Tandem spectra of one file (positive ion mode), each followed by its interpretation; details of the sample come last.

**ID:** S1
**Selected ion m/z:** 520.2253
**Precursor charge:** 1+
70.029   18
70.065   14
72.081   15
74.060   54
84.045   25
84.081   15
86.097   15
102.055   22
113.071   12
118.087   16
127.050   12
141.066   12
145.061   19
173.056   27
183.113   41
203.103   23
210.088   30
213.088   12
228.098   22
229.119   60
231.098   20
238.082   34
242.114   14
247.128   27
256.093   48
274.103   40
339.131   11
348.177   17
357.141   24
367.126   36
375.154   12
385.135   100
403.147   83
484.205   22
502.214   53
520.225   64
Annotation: C20H34N5O11+; most likely C20H33N5O11 as [M+H]+. No structure assigned. Class: Polypeptides. Retention 3.9 min. CE 30.
Candidates for C20H33N5O11 [M+H]+, with the chance of each: CC(C)C(NC(=O)C(CCC(=O)O)NC(=O)C(NC(=O)CNC(=O)C(N)CC(=O)O)C(C)O)C(=O)O (in silico), p=0.18 | not listed, p=0.82
Peaks: m/z 70.029 C3H4NO+ | m/z 70.065 C4H8N+ | m/z 72.081 C4H10N+ | m/z 74.060 C3H8NO+ | m/z 84.045 C4H6NO+ | m/z 84.081 C5H10N+ | m/z 86.097 C5H12N+ | m/z 102.055 C4H8NO2+ | m/z 113.071 C5H9N2O+ | m/z 118.087 C5H12NO2+ | m/z 127.050 C5H7N2O2+ | m/z 141.066 C6H9N2O2+ | m/z 145.061 C5H9N2O3+ | m/z 173.056 C6H9N2O4+ | m/z 183.113 C9H15N2O2+ | m/z 203.103 C8H15N2O4+ | m/z 210.088 C9H12N3O3+ | m/z 213.088 C9H13N2O4+ | m/z 228.098 C9H14N3O4+ | m/z 229.119 C10H17N2O4+ | m/z 231.098 C9H15N2O5+ | m/z 238.082 C10H12N3O4+ | m/z 242.114 C10H16N3O4+ | m/z 247.128 C10H19N2O5+ | m/z 256.093 C10H14N3O5+ | m/z 274.103 C10H16N3O6+ | m/z 339.131 C14H19N4O6+ loss of C6H15NO5 | m/z 348.177 C14H26N3O7+ loss of C6H8N2O4 | m/z 367.126 C17H21NO8+• | m/z 375.154 C17H21N5O5+• | m/z 385.135 C15H21N4O8+ loss of C5H13NO3 | m/z 403.147 C15H23N4O9+ loss of C5H11NO2 | m/z 484.205 C20H30N5O9+ loss of 2 H2O | m/z 502.214 C20H32N5O10+ loss of H2O | m/z 520.225 C20H34N5O11+ (precursor)

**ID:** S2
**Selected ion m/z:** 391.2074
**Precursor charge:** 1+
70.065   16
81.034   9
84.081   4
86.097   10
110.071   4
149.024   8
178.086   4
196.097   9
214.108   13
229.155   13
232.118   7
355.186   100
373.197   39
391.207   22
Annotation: C17H31N2O8+; most likely C17H30N2O8 as [M+H]+. No structure assigned. Class: Carboxylic acids and derivatives. Retention 3.9 min. CE 30.
Candidates for C17H30N2O8 [M+H]+, with the chance of each: CC(C)CC(NC(=O)C1CCCN1CC(=O)C(O)C(O)C(O)CO)C(=O)O (in silico), p=0.06 | CCC(C)C(NC(=O)C1CCCN1CC(=O)C(O)C(O)C(O)CO)C(=O)O (in silico), p=0.05 | not listed, p=0.89
Peaks: m/z 70.065 C4H8N+ | m/z 81.034 C5H5O+ | m/z 84.081 C5H10N+ | m/z 86.097 C5H12N+ | m/z 149.024 C8H5O3+ | m/z 178.086 C10H12NO2+ | m/z 196.097 C10H14NO3+ loss of C7H17NO5 | m/z 214.108 C10H16NO4+ loss of C7H15NO4 | m/z 229.155 C11H21N2O3+ loss of C6H10O5 | m/z 232.118 C10H18NO5+ loss of C7H13NO3 | m/z 355.186 C17H27N2O6+ loss of 2 H2O | m/z 373.197 C17H29N2O7+ loss of H2O | m/z 391.207 C17H31N2O8+ (precursor)

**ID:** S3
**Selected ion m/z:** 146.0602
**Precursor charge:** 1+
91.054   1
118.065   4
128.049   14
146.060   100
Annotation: The ion is C9H8NO+. Retention 3.9 min. CE 30.
Peaks: m/z 91.054 C7H7+ loss of C2HNO | m/z 118.065 C8H8N+ loss of CO | m/z 128.049 C9H6N+ loss of H2O | m/z 146.060 C9H8NO+ (precursor)

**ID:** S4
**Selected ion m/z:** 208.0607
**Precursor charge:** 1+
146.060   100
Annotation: The ion is C10H10NO4+. Retention 4.0 min. CE 30.
Peaks: m/z 146.060 C9H8NO+ loss of CH2O3

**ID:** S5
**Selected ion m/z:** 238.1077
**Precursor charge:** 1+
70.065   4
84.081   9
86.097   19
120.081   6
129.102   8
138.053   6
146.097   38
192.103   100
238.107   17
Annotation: C12H16NO4+; most likely C12H15NO4 as [M+H]+. No structure assigned. Class: Carboxylic acids and derivatives. Retention 4.0 min. CE 30.
Candidates for C12H15NO4 [M+H]+, with the chance of each: 1-carboxyethylphenylalanine, CC(NC(Cc1ccccc1)C(=O)O)C(=O)O, p=0.30 | not listed, p=0.70
Peaks: m/z 70.065 C4H8N+ loss of C8H8O4 | m/z 84.081 C5H10N+ loss of C7H6O4 | m/z 86.097 C5H12N+ loss of C7H4O4 | m/z 120.081 C8H10N+ loss of C4H6O4 | m/z 146.097 C10H12N+ loss of C2H4O4 | m/z 192.103 C11H14NO2+ loss of CH2O2 | m/z 238.107 C12H16NO4+ (precursor)

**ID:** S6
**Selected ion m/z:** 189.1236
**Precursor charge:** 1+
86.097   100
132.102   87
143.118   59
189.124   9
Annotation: C8H17N2O3+; most likely C8H16N2O3 as [M+H]+. No structure assigned. Class: Carboxylic acids and derivatives. Retention 4.0 min. CE 30.
Candidates for C8H16N2O3 [M+H]+, with the chance of each: Gly-Ile, CCC(C)C(NC(=O)CN)C(=O)O, p=0.16 | Gly-Leu, CC(C)CC(NC(=O)CN)C(=O)O, p=0.12 | not listed, p=0.72
Peaks: m/z 86.097 C5H12N+ loss of C3H5NO3 | m/z 132.102 C6H14NO2+ loss of C2H3NO | m/z 143.118 C7H15N2O+ loss of CH2O2 | m/z 189.124 C8H17N2O3+ (precursor)

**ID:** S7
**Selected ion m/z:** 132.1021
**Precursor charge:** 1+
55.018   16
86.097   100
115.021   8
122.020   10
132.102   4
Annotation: C6H14NO2+; most likely C6H13NO2 as [M+H]+. No structure assigned. Class: Carboxylic acids and derivatives. Retention 4.0 min. CE 30.
Candidates for C6H13NO2 [M+H]+, with the chance of each: Leucine, CC(C)CC(N)C(=O)O, p=0.26 | not listed, p=0.74
Peaks: m/z 55.018 C3H3O+ loss of C3H11NO | m/z 86.097 C5H12N+ loss of CH2O2 | m/z 132.102 C6H14NO2+ (precursor)

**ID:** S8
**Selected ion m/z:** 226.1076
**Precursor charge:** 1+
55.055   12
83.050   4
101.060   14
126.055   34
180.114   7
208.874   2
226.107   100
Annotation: C11H16NO4+; most likely C11H15NO4 as [M+H]+. No structure assigned. Retention 4.0 min. CE 30.
Candidates for C11H15NO4 [M+H]+, with the chance of each: 5-(3-hydroxy-2-methyl-4-oxo-1-pyridinyl)pentanoic acid, Cc1c(O)c(=O)ccn1CCCCC(=O)O, p=0.17 | Cc1cc(O)cc(=O)n1CCCCC(=O)O (in silico), p=0.06 | not listed, p=0.77
Peaks: m/z 55.055 C4H7+ loss of C7H9NO4 | m/z 83.050 C5H7O+ loss of C6H9NO3 | m/z 101.060 C5H9O2+ loss of C6H7NO2 | m/z 126.055 C6H8NO2+ loss of C5H8O2 | m/z 226.107 C11H16NO4+ (precursor)

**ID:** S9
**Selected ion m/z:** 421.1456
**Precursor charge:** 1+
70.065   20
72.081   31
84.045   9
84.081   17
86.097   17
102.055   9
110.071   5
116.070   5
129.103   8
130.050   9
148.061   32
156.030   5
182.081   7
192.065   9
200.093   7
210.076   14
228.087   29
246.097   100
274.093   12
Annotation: Tentative composition C16H25N2O11+. Class: Carboxylic acids and derivatives. Retention 4.0 min. CE 30.
Peaks: m/z 70.065 C4H8N+ | m/z 72.081 C4H10N+ | m/z 84.045 C4H6NO+ | m/z 84.081 C5H10N+ | m/z 86.097 C5H12N+ | m/z 102.055 C4H8NO2+ | m/z 116.070 C5H10NO2+ | m/z 129.103 C6H13N2O+ | m/z 130.050 C5H8NO3+ | m/z 148.061 C5H10NO4+ | m/z 156.030 C6H6NO4+ | m/z 182.081 C9H12NO3+ | m/z 192.065 C10H10NO3+ | m/z 200.093 C9H14NO4+ | m/z 210.076 C10H12NO4+ | m/z 228.087 C10H14NO5+ loss of C6H11NO6 | m/z 246.097 C10H16NO6+ loss of C6H9NO5 | m/z 274.093 C11H16NO7+ loss of C5H9NO4

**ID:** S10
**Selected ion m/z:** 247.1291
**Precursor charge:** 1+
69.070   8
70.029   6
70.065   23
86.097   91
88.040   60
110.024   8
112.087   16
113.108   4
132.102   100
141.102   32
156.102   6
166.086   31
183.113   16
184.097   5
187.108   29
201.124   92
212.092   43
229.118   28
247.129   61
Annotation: C10H18N2O5, seen as [M+H]+. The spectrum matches aspartylleucine, CC(C)CC(NC(=O)C(N)CC(=O)O)C(=O)O (MSI level 2). Isomers are not excluded. Compound class: Organic acids and derivatives / Carboxylic acids and derivatives. Retention 4.0 min. CE 30.
Peaks: m/z 69.070 C5H9+ loss of C5H10N2O5 | m/z 70.029 C3H4NO+ loss of C7H15NO4 | m/z 70.065 C4H8N+ loss of C6H11NO5 | m/z 86.097 C5H12N+ loss of C5H7NO5 | m/z 88.040 C3H6NO2+ loss of C7H13NO3 | m/z 110.024 C5H4NO2+ loss of C5H15NO3 | m/z 113.108 C6H13N2+ loss of C4H6O5 | m/z 132.102 C6H14NO2+ loss of C4H5NO3 | m/z 141.102 C7H13N2O+ loss of C3H6O4 | m/z 156.102 C8H14NO2+ loss of C2H5NO3 | m/z 166.086 C9H12NO2+ loss of CH7NO3 | m/z 183.113 C9H15N2O2+ loss of CH2O2 + H2O | m/z 184.097 C9H14NO3+ loss of CH5NO2 | m/z 187.108 C8H15N2O3+ loss of C2H4O2 | m/z 201.124 C9H17N2O3+ loss of CH2O2 | m/z 212.092 C10H14NO4+ loss of H2O + NH3 | m/z 229.118 C10H17N2O4+ loss of H2O | m/z 247.129 C10H19N2O5+ (precursor)

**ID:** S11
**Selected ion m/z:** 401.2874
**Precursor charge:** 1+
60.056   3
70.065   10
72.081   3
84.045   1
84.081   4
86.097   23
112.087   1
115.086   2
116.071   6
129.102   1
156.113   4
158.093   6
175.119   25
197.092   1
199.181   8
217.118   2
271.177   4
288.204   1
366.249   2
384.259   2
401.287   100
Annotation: isoleucylleucylarginine, CCC(C)C(N)C(=O)NC(CC(C)C)C(=O)NC(CCCN=C(N)N)C(=O)O or a close isomer (C18H36N6O4, [M+H]+). Class: Polypeptides. Retention 4.0 min. CE 30.
Candidates for C18H36N6O4 [M+H]+, with the chance of each: leucylleucylarginine, CC(C)CC(N)C(=O)NC(CC(C)C)C(=O)NC(CCCN=C(N)N)C(=O)O, p=0.30 | isoleucylleucylarginine, CCC(C)C(N)C(=O)NC(CC(C)C)C(=O)NC(CCCN=C(N)N)C(=O)O, p=0.04 | leucylisoleucylarginine, CCC(C)C(NC(=O)C(N)CC(C)C)C(=O)NC(CCCN=C(N)N)C(=O)O, p=0.03 | not listed, p=0.63
Peaks: m/z 70.065 C4H8N+ | m/z 72.081 C4H10N+ | m/z 84.045 C4H6NO+ | m/z 84.081 C5H10N+ | m/z 86.097 C5H12N+ | m/z 112.087 C5H10N3+ | m/z 115.086 C5H11N2O+ | m/z 116.071 C5H10NO2+ | m/z 129.102 C6H13N2O+ | m/z 156.113 C7H14N3O+ | m/z 158.093 C6H12N3O2+ | m/z 175.119 C6H15N4O2+ | m/z 197.092 C9H13N2O3+ | m/z 199.181 C11H23N2O+ | m/z 217.118 C9H17N2O4+ loss of C9H20N4 | m/z 271.177 C12H23N4O3+ loss of C6H14N2O | m/z 288.204 C12H26N5O3+ loss of C6H11NO | m/z 366.249 C18H32N5O3+ loss of H2O + NH3 | m/z 401.287 C18H37N6O4+ (precursor)

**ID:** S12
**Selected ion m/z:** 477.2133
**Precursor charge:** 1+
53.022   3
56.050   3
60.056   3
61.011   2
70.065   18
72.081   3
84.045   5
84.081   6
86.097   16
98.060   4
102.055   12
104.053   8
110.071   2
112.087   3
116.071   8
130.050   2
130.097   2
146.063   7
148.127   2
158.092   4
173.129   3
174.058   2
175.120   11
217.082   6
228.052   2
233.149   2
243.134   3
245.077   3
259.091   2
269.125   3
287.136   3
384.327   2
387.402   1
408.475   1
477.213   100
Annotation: C18H33N6O7S+; most likely C18H32N6O7S as [M+H]+. No structure assigned. Class: Polypeptides. Retention 4.0 min. CE 30.
Candidates for C18H32N6O7S [M+H]+, with the chance of each: CSCCC(NC(C)=O)C(=O)NC(CCC(=O)O)C(=O)NC(CCCNC(=N)N)C(=O)O (in silico), p=0.19 | not listed, p=0.81
Peaks: m/z 56.050 C3H6N+ | m/z 61.011 C2H5S+ | m/z 70.065 C4H8N+ | m/z 72.081 C4H10N+ | m/z 84.045 C4H6NO+ | m/z 84.081 C5H10N+ | m/z 86.097 C5H12N+ | m/z 98.060 C5H8NO+ | m/z 102.055 C4H8NO2+ | m/z 104.053 C4H10NS+ | m/z 110.071 C5H8N3+ | m/z 112.087 C5H10N3+ | m/z 116.071 C5H10NO2+ | m/z 130.050 C5H8NO3+ | m/z 130.097 C5H12N3O+ | m/z 146.063 C6H12NOS+ | m/z 158.092 C6H12N3O2+ | m/z 173.129 C8H17N2O2+ | m/z 174.058 C7H12NO2S+ | m/z 175.120 C6H15N4O2+ | m/z 217.082 C8H13N2O5+ | m/z 243.134 C11H19N2O4+ | m/z 245.077 C9H13N2O6+ | m/z 259.091 C8H13N5O5+• | m/z 269.125 C11H17N4O4+ | m/z 287.136 C11H19N4O5+ loss of C7H14N2O2S | m/z 477.213 C18H33N6O7S+ (precursor)

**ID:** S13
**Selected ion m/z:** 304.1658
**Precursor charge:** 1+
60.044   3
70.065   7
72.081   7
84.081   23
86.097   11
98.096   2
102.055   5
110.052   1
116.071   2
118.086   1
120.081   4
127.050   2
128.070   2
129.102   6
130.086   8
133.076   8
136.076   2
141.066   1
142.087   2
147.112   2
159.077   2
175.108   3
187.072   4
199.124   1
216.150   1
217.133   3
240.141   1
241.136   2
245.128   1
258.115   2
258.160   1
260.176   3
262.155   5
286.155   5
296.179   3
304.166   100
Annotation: Tentative composition C16H22N3O3+. Retention 4.0 min. CE 30.
Peaks: m/z 60.044 C2H6NO+ | m/z 70.065 C4H8N+ | m/z 72.081 C4H10N+ | m/z 84.081 C5H10N+ | m/z 86.097 C5H12N+ | m/z 98.096 C6H12N+ | m/z 102.055 C4H8NO2+ | m/z 116.071 C5H10NO2+ loss of C11H12N2O | m/z 118.086 C5H12NO2+ loss of C11H10N2O | m/z 120.081 C8H10N+ loss of C8H12N2O3 | m/z 127.050 C5H7N2O2+ loss of C11H15NO | m/z 128.070 C6H10NO2+ loss of C10H12N2O | m/z 129.102 C6H13N2O+ loss of C10H9NO2 | m/z 130.086 C6H12NO2+ loss of C10H10N2O | m/z 133.076 C8H9N2+ loss of C8H13NO3 | m/z 136.076 C8H10NO+ loss of C8H12N2O2 | m/z 141.066 C6H9N2O2+ loss of C10H13NO | m/z 142.087 C7H12NO2+ loss of C9H10N2O | m/z 147.112 C6H15N2O2+ loss of C10H7NO | m/z 159.077 C6H11N2O3+ loss of C10H11N | m/z 175.108 C7H15N2O3+ loss of C9H7N | m/z 199.124 C13H15N2+ loss of C3H7NO3 | m/z 216.150 C13H18N3+ loss of C3H4O3 | m/z 217.133 C13H17N2O+ loss of C3H5NO2 | m/z 245.128 C14H17N2O2+ loss of C2H5NO | m/z 258.160 C15H20N3O+ loss of CH2O2 | m/z 260.176 C15H22N3O+ loss of CO2 | m/z 262.155 C14H20N3O2+ loss of C2H2O | m/z 286.155 C16H20N3O2+ loss of H2O | m/z 304.166 C16H22N3O3+ (precursor)

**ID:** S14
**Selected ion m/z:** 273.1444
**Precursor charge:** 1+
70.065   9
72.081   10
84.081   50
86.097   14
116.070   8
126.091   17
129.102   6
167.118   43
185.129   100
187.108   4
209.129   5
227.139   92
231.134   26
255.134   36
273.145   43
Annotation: C12H21N2O5+; most likely C12H20N2O5 as [M+H]+. No structure assigned. Class: Carboxylic acids and derivatives. Retention 4.0 min. CE 30.
Candidates for C12H20N2O5 [M+H]+, with the chance of each: 2-acetamido-6-(4-hydroxy-2-oxopyrrolidin-1-yl)hexanoic acid, CC(=O)NC(CCCCN1CC(O)CC1=O)C(=O)O, p=0.50 | not listed, p=0.50
Peaks: m/z 70.065 C4H8N+ | m/z 72.081 C4H10N+ | m/z 84.081 C5H10N+ loss of C7H11NO5 | m/z 86.097 C5H12N+ loss of C7H9NO5 | m/z 116.070 C5H10NO2+ loss of C7H11NO3 | m/z 126.091 C7H12NO+ loss of C5H9NO4 | m/z 129.102 C6H13N2O+ loss of C6H8O4 | m/z 167.118 C9H15N2O+ loss of C3H6O4 | m/z 185.129 C9H17N2O2+ loss of C3H4O3 | m/z 187.108 C8H15N2O3+ loss of C4H6O2 | m/z 209.129 C11H17N2O2+ loss of CH2O2 + H2O | m/z 227.139 C11H19N2O3+ loss of CH2O2 | m/z 231.134 C10H19N2O4+ loss of C2H2O | m/z 255.134 C12H19N2O4+ loss of H2O | m/z 273.145 C12H21N2O5+ (precursor)

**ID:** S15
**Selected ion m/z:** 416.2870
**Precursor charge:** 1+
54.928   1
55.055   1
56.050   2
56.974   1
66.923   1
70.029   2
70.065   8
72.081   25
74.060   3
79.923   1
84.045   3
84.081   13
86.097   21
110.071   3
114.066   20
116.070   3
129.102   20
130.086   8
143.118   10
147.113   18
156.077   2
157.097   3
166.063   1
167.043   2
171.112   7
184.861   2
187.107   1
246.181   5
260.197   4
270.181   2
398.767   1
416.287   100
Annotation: C19H38N5O5+; most likely C19H37N5O5 as [M+H]+. No structure assigned. Class: Polypeptides. Retention 4.1 min. CE 30.
Peaks: m/z 55.055 C4H7+ | m/z 56.050 C3H6N+ | m/z 70.029 C3H4NO+ | m/z 70.065 C4H8N+ | m/z 72.081 C4H10N+ | m/z 74.060 C3H8NO+ | m/z 84.045 C4H6NO+ | m/z 84.081 C5H10N+ | m/z 86.097 C5H12N+ | m/z 110.071 C5H8N3+ | m/z 114.066 C4H8N3O+ | m/z 129.102 C6H13N2O+ | m/z 130.086 C6H12NO2+ | m/z 143.118 C7H15N2O+ | m/z 147.113 C6H15N2O2+ | m/z 156.077 C6H10N3O2+ | m/z 157.097 C7H13N2O2+ | m/z 171.112 C8H15N2O2+ | m/z 187.107 C8H15N2O3+ | m/z 246.181 C11H24N3O3+ loss of C8H14N2O2 | m/z 260.197 C12H26N3O3+ loss of C7H12N2O2 | m/z 270.181 C13H24N3O3+ loss of C6H14N2O2 | m/z 416.287 C19H38N5O5+ (precursor)

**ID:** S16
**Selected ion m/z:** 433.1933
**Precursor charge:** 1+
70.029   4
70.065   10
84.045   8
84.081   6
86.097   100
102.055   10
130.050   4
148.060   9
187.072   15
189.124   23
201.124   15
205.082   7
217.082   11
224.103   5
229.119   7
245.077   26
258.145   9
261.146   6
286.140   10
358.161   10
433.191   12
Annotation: C17H29N4O9+; most likely C17H28N4O9 as [M+H]+. No structure assigned. Class: Polypeptides. Retention 4.1 min. CE 30.
Peaks: m/z 70.029 C3H4NO+ | m/z 70.065 C4H8N+ | m/z 84.045 C4H6NO+ | m/z 84.081 C5H10N+ | m/z 86.097 C5H12N+ | m/z 102.055 C4H8NO2+ | m/z 130.050 C5H8NO3+ | m/z 148.060 C5H10NO4+ | m/z 187.072 C7H11N2O4+ | m/z 189.124 C8H17N2O3+ | m/z 201.124 C9H17N2O3+ | m/z 205.082 C7H13N2O5+ | m/z 217.082 C8H13N2O5+ | m/z 224.103 C10H14N3O3+ | m/z 229.119 C10H17N2O4+ | m/z 245.077 C9H13N2O6+ loss of C8H16N2O3 | m/z 258.145 C11H20N3O4+ loss of C6H9NO5 | m/z 261.146 C11H21N2O5+ loss of C6H8N2O4 | m/z 286.140 C12H20N3O5+ loss of C5H9NO4 | m/z 358.161 C15H24N3O7+ loss of C2H5NO2 | m/z 433.191 C17H29N4O9+ (precursor)

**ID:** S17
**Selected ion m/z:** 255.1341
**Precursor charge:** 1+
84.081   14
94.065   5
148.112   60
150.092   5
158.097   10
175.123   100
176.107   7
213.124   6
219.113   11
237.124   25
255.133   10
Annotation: The ion is C12H19N2O4+. Class: Carboxylic acids and derivatives. Possibly formed in the source. Retention 4.1 min. CE 30.
Peaks: m/z 84.081 C5H10N+ loss of C7H9NO4 | m/z 94.065 C6H8N+ loss of C6H11NO4 | m/z 148.112 C10H14N+ loss of C2H5NO4 | m/z 150.092 C9H12NO+ loss of C3H7NO3 | m/z 158.097 C11H12N+ loss of CH7NO4 | m/z 175.123 C11H15N2+ loss of CH4O4 | m/z 176.107 C11H14NO+ loss of CH5NO3 | m/z 213.124 C10H17N2O3+ loss of C2H2O | m/z 219.113 C12H15N2O2+ loss of 2 H2O | m/z 237.124 C12H17N2O3+ loss of H2O | m/z 255.133 C12H19N2O4+ (precursor)

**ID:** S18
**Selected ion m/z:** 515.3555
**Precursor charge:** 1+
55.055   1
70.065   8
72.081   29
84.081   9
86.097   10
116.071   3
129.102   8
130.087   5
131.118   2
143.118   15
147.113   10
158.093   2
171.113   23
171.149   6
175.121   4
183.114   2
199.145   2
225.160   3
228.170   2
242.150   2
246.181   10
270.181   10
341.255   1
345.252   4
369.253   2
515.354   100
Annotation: C24H47N6O6+; most likely C24H46N6O6 as [M+H]+. No structure assigned. Class: Polypeptides. Retention 4.1 min. CE 30.
Candidates for C24H46N6O6 [M+H]+, with the chance of each: CC(N)C(=O)NC(C(=O)NC(C(=O)NC(C(=O)NC(CCCCN)C(=O)O)C(C)C)C(C)C)C(C)C (in silico), p=0.18 | not listed, p=0.82
Peaks: m/z 55.055 C4H7+ | m/z 70.065 C4H8N+ | m/z 72.081 C4H10N+ | m/z 84.081 C5H10N+ | m/z 86.097 C5H12N+ | m/z 116.071 C5H10NO2+ | m/z 129.102 C6H13N2O+ | m/z 130.087 C6H12NO2+ | m/z 131.118 C6H15N2O+ | m/z 143.118 C7H15N2O+ | m/z 147.113 C6H15N2O2+ | m/z 158.093 C6H12N3O2+ | m/z 171.113 C8H15N2O2+ | m/z 171.149 C9H19N2O+ | m/z 183.114 C9H15N2O2+ | m/z 199.145 C10H19N2O2+ | m/z 225.160 C12H21N2O2+ | m/z 228.170 C11H22N3O2+ | m/z 242.150 C11H20N3O3+ | m/z 246.181 C11H24N3O3+ | m/z 270.181 C13H24N3O3+ | m/z 341.255 C17H33N4O3+ loss of C7H14N2O3 | m/z 515.354 C24H47N6O6+ (precursor)

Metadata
MS platform: Thermo Q Exactive Orbitrap
Study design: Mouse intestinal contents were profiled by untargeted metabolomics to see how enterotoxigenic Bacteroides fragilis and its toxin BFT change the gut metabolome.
Run type: pooled QC
This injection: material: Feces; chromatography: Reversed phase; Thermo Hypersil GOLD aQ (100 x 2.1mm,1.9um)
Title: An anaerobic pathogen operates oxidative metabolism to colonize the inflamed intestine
